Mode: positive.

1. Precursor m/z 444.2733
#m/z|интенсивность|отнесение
209.1310|1.00|C16H17+
333.2183|0.24|
210.1366|0.21|
197.1315|0.18|C15H17+
351.2327|0.17|C24H31O2+ (loss of C2H7NO3)
227.1428|0.17|C16H19O+
155.0879|0.16|
173.0963|0.15|C12H13O+
426.2667|0.11|C26H36NO4+ (loss of H2O)
171.1172|0.11|C13H15+
213.1290|0.10|
315.2043|0.10|
215.1427|0.10|C15H19O+
183.1180|0.10|C14H15+
199.1490|0.10|C15H19+
293.1876|0.09|C21H25O+
185.1328|0.09|C14H17+
334.2274|0.08|
158.0803|0.08|C7H12NO3+
249.1654|0.07|C19H21+
275.1735|0.07|
169.1013|0.07|C13H13+
223.1465|0.06|C17H19+
211.1475|0.06|C16H19+
195.1156|0.06|C15H15+
175.1099|0.06|
241.1548|0.06|
235.1490|0.06|C18H19+
Assignment: Composition C26H38NO5+; not identified further. Class: Steroids and steroid derivatives. Elutes at 4.6 min.

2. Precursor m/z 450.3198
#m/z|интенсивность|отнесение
414.2990|1.00|C26H40NO3+ (loss of 2 H2O)
339.2670|0.90|C24H35O+
201.1638|0.65|C15H21+
321.2572|0.57|C24H33+
215.1791|0.40|C16H23+
175.1473|0.37|C13H19+
158.0811|0.35|C7H12NO3+
161.1331|0.35|C12H17+
415.3029|0.32|
340.2695|0.31|
147.1167|0.27|C11H15+
149.1333|0.26|C11H17+
135.1176|0.25|C10H15+
177.1269|0.25|C12H17O+
187.1473|0.24|C14H19+
189.1633|0.24|C14H21+
159.1174|0.23|C12H15+
107.0869|0.21|
121.1017|0.21|C9H13+
133.1009|0.21|C10H13+
213.1631|0.20|C16H21+
211.1487|0.20|C16H19+
229.1570|0.19|C16H21O+
227.1805|0.19|C17H23+
145.1021|0.17|C11H13+
254.1996|0.17|
322.2560|0.16|
163.1114|0.15|C11H15O+
Assignment: Composition C26H44NO5+; not identified further. Class: Steroids and steroid derivatives. May be an in-source fragment. Elutes at 5.1 min.

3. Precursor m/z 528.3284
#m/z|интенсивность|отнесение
528.3314|1.00|precursor
494.2911|0.15|
510.3161|0.07|C29H45NNaO5+ (loss of H2O)
488.2744|0.05|
495.2873|0.04|
510.2364|0.03|
511.2961|0.03|
471.2592|0.03|C25H38NNaO6+•
185.0838|0.03|C12H11NO+•
488.2032|0.02|
431.3361|0.02|
371.8459|0.02|
Assignment: Composition C29H47NNaO6+; not identified further. Class: Steroids and steroid derivatives. This ion alone may not settle the call. Elutes at 5.3 min.

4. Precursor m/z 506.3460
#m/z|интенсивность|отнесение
452.3156|1.00|C29H42NO3+ (loss of 3 H2O)
253.1946|0.84|C19H25+
281.2258|0.77|C21H29+
213.1648|0.58|C16H21+
255.2095|0.48|C19H27+
282.2316|0.39|
377.2870|0.38|C20H41O6+
199.1490|0.34|C15H19+
145.1015|0.32|C11H13+
185.1300|0.31|
321.2574|0.31|
349.2843|0.30|
161.1349|0.28|
453.3151|0.28|
227.1783|0.27|C17H23+
159.1158|0.27|C12H15+
107.0874|0.25|
211.1449|0.25|
239.1770|0.25|
187.1480|0.25|C14H19+
171.1161|0.24|C13H15+
254.2007|0.21|
173.1339|0.20|
157.1008|0.19|C12H13+
251.1792|0.19|C19H23+
143.0871|0.17|
225.1647|0.17|C17H21+
215.1801|0.16|C16H23+
Assignment: Composition C29H48NO6+; not identified further. Class: Steroids and steroid derivatives. Elutes at 5.2 min.

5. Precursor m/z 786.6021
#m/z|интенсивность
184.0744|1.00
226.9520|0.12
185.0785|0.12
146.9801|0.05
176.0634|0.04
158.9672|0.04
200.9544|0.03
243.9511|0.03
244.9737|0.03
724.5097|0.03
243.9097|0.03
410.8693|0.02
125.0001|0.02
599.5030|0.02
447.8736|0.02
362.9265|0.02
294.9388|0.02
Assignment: Composition C44H85NO8P+; not identified further. Class: Glycerophospholipids. Elutes at 11.1 min.

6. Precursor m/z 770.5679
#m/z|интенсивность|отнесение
184.0738|1.00|C5H15NO4P+
146.9806|0.11|
770.5668|0.11|precursor
711.4987|0.07|C40H72O8P+ (loss of C3H9N)
587.4956|0.03|
185.0757|0.03|
712.5059|0.03|
588.5014|0.02|
756.5418|0.02|
Assignment: C43H81NO8P+; most likely C43H80NO8P as [M+H]+. No structure assigned. Class: Glycerophospholipids. Elutes at 8.3 min.

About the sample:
Source given for the study: animalia
Instrument: maXis
Preparation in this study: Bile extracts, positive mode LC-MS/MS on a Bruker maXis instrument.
Material: bile
Method: positive mode LC-MS/MS, maXis
Dataset: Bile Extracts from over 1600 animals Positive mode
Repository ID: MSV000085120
